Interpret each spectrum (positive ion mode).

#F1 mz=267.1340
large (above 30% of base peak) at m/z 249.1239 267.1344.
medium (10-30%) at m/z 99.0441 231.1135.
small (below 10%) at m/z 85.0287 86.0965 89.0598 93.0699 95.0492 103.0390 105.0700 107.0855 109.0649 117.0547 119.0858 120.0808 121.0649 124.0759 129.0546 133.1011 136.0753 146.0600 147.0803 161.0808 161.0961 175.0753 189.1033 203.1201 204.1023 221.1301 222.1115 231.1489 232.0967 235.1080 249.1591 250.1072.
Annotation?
Composition C13H19N2O4+; not identified further. Retention time: 172 s.
Assigned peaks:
m/z 86.0965 C5H12N+
m/z 89.0598 C4H9O2+
m/z 95.0492 C6H7O+
m/z 99.0441 C5H7O2+
m/z 103.0390 C4H7O3+
m/z 105.0700 C8H9+
m/z 109.0649 C7H9O+
m/z 117.0547 C5H9O3+
m/z 119.0858 C9H11+
m/z 120.0808 C8H10N+
m/z 124.0759 C7H10NO+
m/z 129.0546 C6H9O3+
m/z 133.1011 C10H13+
m/z 146.0600 C9H8NO+
m/z 147.0803 C10H11O+
m/z 161.0808 C7H13O4+
m/z 161.0961 C11H13O+
m/z 175.0753 C11H11O2+
m/z 189.1033 C11H13N2O+
m/z 204.1023 C12H14NO2+
m/z 231.1135 C13H15N2O2+
m/z 232.0967 C13H14NO3+
m/z 235.1080 C12H15N2O3+
m/z 249.1239 C13H17N2O3+
m/z 250.1072 C13H16NO4+
m/z 267.1344 C13H19N2O4+ precursor

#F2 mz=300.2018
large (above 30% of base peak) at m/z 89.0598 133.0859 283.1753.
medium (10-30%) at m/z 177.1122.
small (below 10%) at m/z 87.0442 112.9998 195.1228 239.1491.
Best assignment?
[M+NH4]+ of C12H26O7: Hexaethylene glycol, OCCOCCOCCOCCOCCOCCO. Likely class: Organooxygen compounds. Retention time: 173 s.
Candidates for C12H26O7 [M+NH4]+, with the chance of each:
Hexaethylene glycol, OCCOCCOCCOCCOCCOCCO: 95%
something else: 5%
Assigned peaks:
m/z 89.0598 C4H9O2+
m/z 133.0859 C6H13O3+
m/z 283.1753 C12H27O7+

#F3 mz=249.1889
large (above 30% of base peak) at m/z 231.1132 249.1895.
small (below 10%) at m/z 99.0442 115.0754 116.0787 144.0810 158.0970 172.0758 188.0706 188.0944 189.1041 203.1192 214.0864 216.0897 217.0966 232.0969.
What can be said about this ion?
Not annotated. Retention time: 177 s.

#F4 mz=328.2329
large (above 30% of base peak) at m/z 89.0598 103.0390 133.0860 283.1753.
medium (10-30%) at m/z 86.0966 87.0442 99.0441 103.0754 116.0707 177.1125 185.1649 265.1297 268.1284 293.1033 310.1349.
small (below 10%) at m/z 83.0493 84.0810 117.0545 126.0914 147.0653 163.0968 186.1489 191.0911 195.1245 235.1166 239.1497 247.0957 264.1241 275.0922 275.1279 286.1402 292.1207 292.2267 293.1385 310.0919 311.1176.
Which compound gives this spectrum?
Likely formula C14H30O7 ([M+NH4]+, ion C14H34NO7+). Likely class: Organooxygen compounds. Retention time: 178 s.
Assigned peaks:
m/z 83.0493 C5H7O+
m/z 87.0442 C4H7O2+
m/z 89.0598 C4H9O2+
m/z 99.0441 C5H7O2+
m/z 103.0390 C4H7O3+
m/z 103.0754 C5H11O2+
m/z 117.0545 C5H9O3+
m/z 133.0860 C6H13O3+
m/z 147.0653 C6H11O4+
m/z 163.0968 C7H15O4+
m/z 177.1125 C8H17O4+
m/z 239.1497 C10H23O6+
m/z 283.1753 C12H27O7+

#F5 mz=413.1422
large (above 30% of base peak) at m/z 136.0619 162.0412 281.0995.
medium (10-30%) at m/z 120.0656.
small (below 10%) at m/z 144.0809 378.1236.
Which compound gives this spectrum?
[M+H]+ of N6-Threonylcarbamoyladenosine (C15H20N6O8); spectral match. CC(O)C(NC(=O)Nc1ncnc2c1ncn2C1OC(CO)C(O)C1O)C(=O)O. (Nucleosides, nucleotides, and analogues / Purine nucleosides). Retention time: 181 s.
Assigned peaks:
m/z 120.0656 C4H10NO3+
m/z 136.0619 C5H6N5+ protonated adenine
m/z 162.0412 C6H4N5O+
m/z 281.0995 C10H13N6O4+

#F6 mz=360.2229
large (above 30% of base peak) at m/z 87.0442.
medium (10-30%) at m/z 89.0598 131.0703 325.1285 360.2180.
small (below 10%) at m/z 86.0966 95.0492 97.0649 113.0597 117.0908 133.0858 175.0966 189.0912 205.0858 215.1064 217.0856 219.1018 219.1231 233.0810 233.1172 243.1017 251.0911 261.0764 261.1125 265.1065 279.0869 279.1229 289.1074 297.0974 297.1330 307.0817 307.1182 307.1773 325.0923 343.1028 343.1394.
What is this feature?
Composition C14H34NO9+; not identified further. This ion alone may not settle the call. Retention time: 184 s.
Assigned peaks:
m/z 86.0966 C5H12N+
m/z 87.0442 C4H7O2+
m/z 89.0598 C4H9O2+
m/z 95.0492 C6H7O+
m/z 113.0597 C6H9O2+
m/z 131.0703 C6H11O3+
m/z 133.0858 C6H13O3+
m/z 175.0966 C8H15O4+

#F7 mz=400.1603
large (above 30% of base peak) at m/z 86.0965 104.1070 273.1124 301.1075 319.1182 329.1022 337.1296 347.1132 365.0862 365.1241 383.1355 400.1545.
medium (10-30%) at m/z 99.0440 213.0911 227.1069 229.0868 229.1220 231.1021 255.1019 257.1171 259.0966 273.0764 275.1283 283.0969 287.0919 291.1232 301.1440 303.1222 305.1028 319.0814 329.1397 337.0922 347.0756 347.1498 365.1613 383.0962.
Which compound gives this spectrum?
Composition C18H26NO9+; not identified further. Retention time: 185 s.
Assigned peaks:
m/z 99.0440 C5H7O2+
m/z 213.0911 C14H13O2+
m/z 227.1069 C15H15O2+
m/z 229.1220 C15H17O2+
m/z 231.1021 C14H15O3+
m/z 255.1019 C16H15O3+
m/z 257.1171 C16H17O3+
m/z 259.0966 C15H15O4+
m/z 273.0764 C15H13O5+
m/z 273.1124 C16H17O4+
m/z 275.1283 C16H19O4+
m/z 283.0969 C17H15O4+
m/z 287.0919 C16H15O5+
m/z 291.1232 C16H19O5+
m/z 301.1075 C17H17O5+
m/z 303.1222 C17H19O5+
m/z 305.1028 C16H17O6+
m/z 319.0814 C16H15O7+
m/z 319.1182 C17H19O6+
m/z 329.1022 C18H17O6+
m/z 337.0922 C16H17O8+
m/z 347.1132 C18H19O7+
m/z 365.1241 C18H21O8+

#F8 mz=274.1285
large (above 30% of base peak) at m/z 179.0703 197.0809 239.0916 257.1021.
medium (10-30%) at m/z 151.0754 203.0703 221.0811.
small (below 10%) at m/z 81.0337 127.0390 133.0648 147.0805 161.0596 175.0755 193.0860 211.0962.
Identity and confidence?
Composition C12H20NO6+; not identified further. Retention time: 186 s.
Assigned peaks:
m/z 81.0337 C5H5O+
m/z 151.0754 C9H11O2+
m/z 175.0755 C11H11O2+
m/z 179.0703 C10H11O3+
m/z 193.0860 C11H13O3+
m/z 197.0809 C10H13O4+
m/z 203.0703 C12H11O3+
m/z 221.0811 C12H13O4+
m/z 239.0916 C12H15O5+
m/z 257.1021 C12H17O6+

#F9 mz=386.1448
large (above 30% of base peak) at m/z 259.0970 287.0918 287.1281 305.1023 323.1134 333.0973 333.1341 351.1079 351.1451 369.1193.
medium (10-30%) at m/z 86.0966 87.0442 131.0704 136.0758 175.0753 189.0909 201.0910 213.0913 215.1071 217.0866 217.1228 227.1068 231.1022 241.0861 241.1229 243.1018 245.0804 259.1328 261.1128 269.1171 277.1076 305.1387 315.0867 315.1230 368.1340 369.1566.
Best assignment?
Composition C17H24NO9+; not identified further. Retention time: 187 s.
Assigned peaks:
m/z 87.0442 C4H7O2+
m/z 131.0704 C6H11O3+
m/z 175.0753 C11H11O2+
m/z 189.0909 C12H13O2+
m/z 201.0910 C13H13O2+
m/z 213.0913 C14H13O2+
m/z 215.1071 C14H15O2+
m/z 217.0866 C13H13O3+
m/z 217.1228 C14H17O2+
m/z 227.1068 C15H15O2+
m/z 231.1022 C14H15O3+
m/z 241.0861 C15H13O3+
m/z 241.1229 C16H17O2+
m/z 243.1018 C15H15O3+
m/z 245.0804 C14H13O4+
m/z 259.0970 C15H15O4+
m/z 259.1328 C16H19O3+
m/z 261.1128 C15H17O4+
m/z 277.1076 C15H17O5+
m/z 287.0918 C16H15O5+
m/z 305.1023 C16H17O6+
m/z 315.0867 C17H15O6+
m/z 323.1134 C16H19O7+
m/z 333.0973 C17H17O7+
m/z 351.1079 C17H19O8+
m/z 368.1340 C17H22NO8+
m/z 369.1193 C17H21O9+

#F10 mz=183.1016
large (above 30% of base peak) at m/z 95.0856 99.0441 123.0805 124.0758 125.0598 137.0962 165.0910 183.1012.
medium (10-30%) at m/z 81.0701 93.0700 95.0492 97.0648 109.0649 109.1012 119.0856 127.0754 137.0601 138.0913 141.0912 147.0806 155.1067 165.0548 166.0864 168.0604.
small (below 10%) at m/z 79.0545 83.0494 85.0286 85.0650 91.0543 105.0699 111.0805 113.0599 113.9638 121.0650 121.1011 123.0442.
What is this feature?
Composition C10H15O3+; not identified further. Retention time: 190 s.
Assigned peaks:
m/z 79.0545 C6H7+
m/z 81.0701 C6H9+
m/z 83.0494 C5H7O+
m/z 85.0286 C4H5O2+
m/z 85.0650 C5H9O+
m/z 91.0543 C7H7+
m/z 93.0700 C7H9+
m/z 95.0492 C6H7O+
m/z 95.0856 C7H11+
m/z 97.0648 C6H9O+
m/z 99.0441 C5H7O2+
m/z 105.0699 C8H9+
m/z 109.0649 C7H9O+
m/z 109.1012 C8H13+
m/z 113.0599 C6H9O2+
m/z 119.0856 C9H11+
m/z 121.0650 C8H9O+
m/z 121.1011 C9H13+
m/z 123.0442 C7H7O2+
m/z 123.0805 C8H11O+
m/z 125.0598 C7H9O2+
m/z 127.0754 C7H11O2+
m/z 137.0601 C8H9O2+
m/z 137.0962 C9H13O+
m/z 141.0912 C8H13O2+
m/z 147.0806 C10H11O+
m/z 155.1067 C9H15O2+
m/z 165.0910 C10H13O2+
m/z 183.1012 C10H15O3+ precursor

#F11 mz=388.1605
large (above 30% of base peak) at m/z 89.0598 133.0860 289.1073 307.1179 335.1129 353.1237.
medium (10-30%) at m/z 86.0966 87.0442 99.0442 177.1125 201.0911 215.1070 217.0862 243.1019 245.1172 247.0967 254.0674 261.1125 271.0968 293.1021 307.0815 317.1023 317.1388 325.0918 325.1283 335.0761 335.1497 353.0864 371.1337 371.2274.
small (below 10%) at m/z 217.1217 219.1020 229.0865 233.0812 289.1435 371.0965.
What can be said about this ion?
Composition C17H26NO9+; not identified further. Retention time: 194 s.
Assigned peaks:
m/z 87.0442 C4H7O2+
m/z 89.0598 C4H9O2+
m/z 99.0442 C5H7O2+
m/z 133.0860 C6H13O3+
m/z 177.1125 C8H17O4+
m/z 201.0911 C13H13O2+
m/z 215.1070 C14H15O2+
m/z 217.1217 C14H17O2+
m/z 219.1020 C13H15O3+
m/z 229.0865 C14H13O3+
m/z 243.1019 C15H15O3+
m/z 245.1172 C15H17O3+
m/z 247.0967 C14H15O4+
m/z 261.1125 C15H17O4+
m/z 271.0968 C16H15O4+
m/z 289.1073 C16H17O5+
m/z 293.1021 C15H17O6+
m/z 307.0815 C15H15O7+
m/z 307.1179 C16H19O6+
m/z 317.1023 C17H17O6+
m/z 325.0918 C15H17O8+
m/z 325.1283 C16H21O7+
m/z 335.1129 C17H19O7+
m/z 353.1237 C17H21O8+
m/z 371.1337 C17H23O9+

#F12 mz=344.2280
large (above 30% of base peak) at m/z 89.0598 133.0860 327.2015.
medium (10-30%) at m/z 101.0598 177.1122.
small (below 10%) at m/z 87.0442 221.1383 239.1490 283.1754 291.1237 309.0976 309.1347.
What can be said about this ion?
[M+NH4]+ of C14H30O8: heptaethylene glycol, OCCOCCOCCOCCOCCOCCOCCO. Likely class: Organooxygen compounds. Retention time: 195 s.
Candidates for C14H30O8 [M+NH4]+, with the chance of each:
heptaethylene glycol, OCCOCCOCCOCCOCCOCCOCCO: 95%
something else: 5%
Assigned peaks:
m/z 89.0598 C4H9O2+
m/z 101.0598 C5H9O2+
m/z 133.0860 C6H13O3+
m/z 177.1122 C8H17O4+
m/z 327.2015 C14H31O8+

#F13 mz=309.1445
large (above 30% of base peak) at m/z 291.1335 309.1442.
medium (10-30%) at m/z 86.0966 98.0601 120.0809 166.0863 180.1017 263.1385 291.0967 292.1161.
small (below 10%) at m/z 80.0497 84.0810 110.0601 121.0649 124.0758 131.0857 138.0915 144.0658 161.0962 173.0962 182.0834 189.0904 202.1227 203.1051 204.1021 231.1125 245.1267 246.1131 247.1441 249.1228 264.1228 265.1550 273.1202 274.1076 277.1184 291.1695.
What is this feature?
Composition C15H21N2O5+; not identified further. Retention time: 195 s.
Assigned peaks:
m/z 80.0497 C5H6N+
m/z 84.0810 C5H10N+
m/z 86.0966 C5H12N+
m/z 98.0601 C5H8NO+
m/z 110.0601 C6H8NO+
m/z 120.0809 C8H10N+
m/z 121.0649 C8H9O+
m/z 124.0758 C7H10NO+
m/z 131.0857 C10H11+
m/z 138.0915 C8H12NO+
m/z 144.0658 C6H10NO3+
m/z 161.0962 C11H13O+
m/z 166.0863 C9H12NO2+
m/z 173.0962 C12H13O+
m/z 180.1017 C10H14NO2+
m/z 182.0834 C12H10N2+•
m/z 189.0904 C12H13O2+
m/z 202.1227 C13H16NO+
m/z 204.1021 C12H14NO2+
m/z 231.1125 C13H15N2O2+
m/z 246.1131 C14H16NO3+
m/z 247.1441 C14H19N2O2+
m/z 249.1228 C13H17N2O3+
m/z 263.1385 C14H19N2O3+
m/z 264.1228 C14H18NO4+
m/z 265.1550 C14H21N2O3+
m/z 274.1076 C15H16NO4+
m/z 277.1184 C14H17N2O4+
m/z 291.1335 C15H19N2O4+
m/z 309.1442 C15H21N2O5+ precursor

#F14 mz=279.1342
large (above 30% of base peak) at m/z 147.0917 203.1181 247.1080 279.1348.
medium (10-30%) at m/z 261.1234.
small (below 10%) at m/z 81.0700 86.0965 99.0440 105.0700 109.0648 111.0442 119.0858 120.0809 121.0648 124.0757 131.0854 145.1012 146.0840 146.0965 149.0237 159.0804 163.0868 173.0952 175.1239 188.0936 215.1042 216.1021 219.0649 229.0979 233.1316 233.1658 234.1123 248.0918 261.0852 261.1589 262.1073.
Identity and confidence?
Likely formula C14H18N2O4 ([M+H]+, ion C14H19N2O4+). Retention time: 203 s.
Candidates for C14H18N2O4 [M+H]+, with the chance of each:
alpha-ribazole, Cc1cc2ncn(C3OC(CO)C(O)C3O)c2cc1C: 26%
something else: 74%
Assigned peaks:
m/z 86.0965 C5H12N+
m/z 111.0442 C6H7O2+
m/z 147.0917 C9H11N2+
m/z 175.1239 C11H15N2+
m/z 203.1181 C12H15N2O+
m/z 216.1021 C13H14NO2+
m/z 234.1123 C13H16NO3+
m/z 247.1080 C13H15N2O3+
m/z 248.0918 C13H14NO4+
m/z 261.1234 C14H17N2O3+
m/z 262.1073 C14H16NO4+
m/z 279.1348 C14H19N2O4+ precursor

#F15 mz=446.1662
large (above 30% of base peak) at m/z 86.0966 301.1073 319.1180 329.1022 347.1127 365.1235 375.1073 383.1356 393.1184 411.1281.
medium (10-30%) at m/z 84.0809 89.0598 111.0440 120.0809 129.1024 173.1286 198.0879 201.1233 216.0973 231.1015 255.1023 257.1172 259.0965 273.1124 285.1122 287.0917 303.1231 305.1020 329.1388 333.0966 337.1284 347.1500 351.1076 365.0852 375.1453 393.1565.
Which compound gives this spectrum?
Composition C19H28NO11+; not identified further. Retention time: 204 s.
Assigned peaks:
m/z 89.0598 C4H9O2+
m/z 111.0440 C6H7O2+
m/z 198.0879 C10H14O4+•
m/z 231.1015 C14H15O3+
m/z 255.1023 C16H15O3+
m/z 257.1172 C16H17O3+
m/z 273.1124 C16H17O4+
m/z 285.1122 C17H17O4+
m/z 287.0917 C16H15O5+
m/z 301.1073 C17H17O5+
m/z 303.1231 C17H19O5+
m/z 305.1020 C16H17O6+
m/z 319.1180 C17H19O6+
m/z 329.1022 C18H17O6+
m/z 333.0966 C17H17O7+
m/z 337.1284 C17H21O7+
m/z 347.1127 C18H19O7+
m/z 351.1076 C17H19O8+
m/z 365.1235 C18H21O8+
m/z 375.1073 C19H19O8+
m/z 393.1184 C19H21O9+
m/z 411.1281 C19H23O10+

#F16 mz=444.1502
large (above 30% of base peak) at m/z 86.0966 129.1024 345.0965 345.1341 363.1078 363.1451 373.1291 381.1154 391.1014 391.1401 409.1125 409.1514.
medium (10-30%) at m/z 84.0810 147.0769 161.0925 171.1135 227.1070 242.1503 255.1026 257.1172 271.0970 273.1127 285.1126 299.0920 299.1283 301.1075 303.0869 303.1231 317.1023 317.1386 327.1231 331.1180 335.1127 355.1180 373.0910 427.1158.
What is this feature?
Composition C19H26NO11+; not identified further. Retention time: 205 s.
Assigned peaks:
m/z 227.1070 C15H15O2+
m/z 255.1026 C16H15O3+
m/z 257.1172 C16H17O3+
m/z 271.0970 C16H15O4+
m/z 273.1127 C16H17O4+
m/z 285.1126 C17H17O4+
m/z 299.0920 C17H15O5+
m/z 299.1283 C18H19O4+
m/z 301.1075 C17H17O5+
m/z 303.0869 C16H15O6+
m/z 303.1231 C17H19O5+
m/z 317.1023 C17H17O6+
m/z 317.1386 C18H21O5+
m/z 331.1180 C18H19O6+
m/z 335.1127 C17H19O7+
m/z 345.0965 C18H17O7+
m/z 363.1078 C18H19O8+
m/z 373.0910 C19H17O8+
m/z 409.1125 C19H21O10+

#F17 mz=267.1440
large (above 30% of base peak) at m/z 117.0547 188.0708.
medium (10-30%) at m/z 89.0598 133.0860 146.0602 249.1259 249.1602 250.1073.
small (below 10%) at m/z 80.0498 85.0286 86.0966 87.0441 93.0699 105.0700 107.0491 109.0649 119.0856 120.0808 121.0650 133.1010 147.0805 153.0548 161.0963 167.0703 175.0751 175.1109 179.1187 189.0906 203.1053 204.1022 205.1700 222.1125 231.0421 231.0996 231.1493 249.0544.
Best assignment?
Likely formula C11H22O7 ([M+H]+, ion C11H23O7+). Retention time: 207 s.
Assigned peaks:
m/z 85.0286 C4H5O2+
m/z 87.0441 C4H7O2+
m/z 89.0598 C4H9O2+
m/z 105.0700 C8H9+
m/z 107.0491 C7H7O+
m/z 109.0649 C7H9O+
m/z 117.0547 C5H9O3+
m/z 119.0856 C9H11+
m/z 121.0650 C8H9O+
m/z 133.0860 C6H13O3+
m/z 133.1010 C10H13+
m/z 147.0805 C10H11O+
m/z 153.0548 C8H9O3+
m/z 167.0703 C9H11O3+

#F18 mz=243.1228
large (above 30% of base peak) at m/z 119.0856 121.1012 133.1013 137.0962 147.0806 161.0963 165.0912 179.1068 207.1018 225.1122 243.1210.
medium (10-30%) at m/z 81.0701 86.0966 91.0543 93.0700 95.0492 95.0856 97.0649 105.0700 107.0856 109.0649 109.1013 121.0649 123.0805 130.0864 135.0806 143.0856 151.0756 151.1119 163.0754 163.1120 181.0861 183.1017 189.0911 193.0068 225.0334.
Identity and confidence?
Formula only (level 4): C12H18O5, [M+H]+. Retention time: 208 s.
Assigned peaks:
m/z 81.0701 C6H9+
m/z 91.0543 C7H7+
m/z 93.0700 C7H9+
m/z 95.0492 C6H7O+
m/z 95.0856 C7H11+
m/z 97.0649 C6H9O+
m/z 105.0700 C8H9+
m/z 107.0856 C8H11+
m/z 109.0649 C7H9O+
m/z 109.1013 C8H13+
m/z 119.0856 C9H11+
m/z 121.0649 C8H9O+
m/z 121.1012 C9H13+
m/z 123.0805 C8H11O+
m/z 133.1013 C10H13+
m/z 135.0806 C9H11O+
m/z 137.0962 C9H13O+
m/z 143.0856 C11H11+
m/z 147.0806 C10H11O+
m/z 151.0756 C9H11O2+
m/z 151.1119 C10H15O+
m/z 161.0963 C11H13O+
m/z 163.0754 C10H11O2+
m/z 163.1120 C11H15O+
m/z 165.0912 C10H13O2+
m/z 179.1068 C11H15O2+
m/z 181.0861 C10H13O3+
m/z 183.1017 C10H15O3+
m/z 189.0911 C12H13O2+
m/z 207.1018 C12H15O3+
m/z 225.1122 C12H17O4+
m/z 243.1210 C12H19O5+ precursor

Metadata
Source given for the study: environmental samples
MS platform: Q Exactive
Study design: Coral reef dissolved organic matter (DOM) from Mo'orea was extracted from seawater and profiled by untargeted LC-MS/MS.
Method: Q Exactive LC-MS/MS, PPL extract
Material: seawater DOM (PPL extract)
Setting: coral reef, Mo'orea
Project: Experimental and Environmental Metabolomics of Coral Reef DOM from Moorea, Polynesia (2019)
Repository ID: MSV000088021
